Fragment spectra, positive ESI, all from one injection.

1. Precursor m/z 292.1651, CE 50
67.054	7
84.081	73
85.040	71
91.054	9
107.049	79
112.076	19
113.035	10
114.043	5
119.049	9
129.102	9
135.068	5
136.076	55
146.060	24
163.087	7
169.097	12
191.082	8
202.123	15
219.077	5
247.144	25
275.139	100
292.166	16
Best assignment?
The ion is C15H22N3O3+. (p = 0.99). Retention 7.5 min.
Peak formulas, by exact mass: 292.166 C15H22N3O3+ precursor | 275.139 C15H19N2O3+ (NH3 lost) | 247.144 C14H19N2O2+ (CH3NO lost) | 219.077 C11H11N2O3+ (C4H11N lost) | 202.123 C13H16NO+ (C2H6N2O2 lost) | 191.082 C10H11N2O2+ | 169.097 C8H13N2O2+ | 163.087 C9H11N2O+ | 146.060 C9H8NO+ | 136.076 C8H10NO+ | 129.102 C6H13N2O+ | 119.049 C8H7O+ | 113.035 C4H5N2O2+ | 112.076 C6H10NO+ | 107.049 C7H7O+ | 91.054 C7H7+ | 85.040 C3H5N2O+ | 84.081 C5H10N+ | 67.054 C5H7+

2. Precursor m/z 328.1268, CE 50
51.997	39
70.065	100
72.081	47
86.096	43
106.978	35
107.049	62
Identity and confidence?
The ion is C12H23KN3O5+. Another ion of the same compound would help confirm this. (p = 0.96). Retention 7.5 min.
Peak formulas, by exact mass: 107.049 C7H7O+ | 86.096 C5H12N+ | 72.081 C4H10N+ | 70.065 C4H8N+

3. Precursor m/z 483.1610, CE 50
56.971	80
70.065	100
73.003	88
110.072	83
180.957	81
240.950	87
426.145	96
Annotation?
No confident match or formula. Retention 7.5 min.

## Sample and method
Mass spectrometer: Thermo Orbitrap Exploris 240
This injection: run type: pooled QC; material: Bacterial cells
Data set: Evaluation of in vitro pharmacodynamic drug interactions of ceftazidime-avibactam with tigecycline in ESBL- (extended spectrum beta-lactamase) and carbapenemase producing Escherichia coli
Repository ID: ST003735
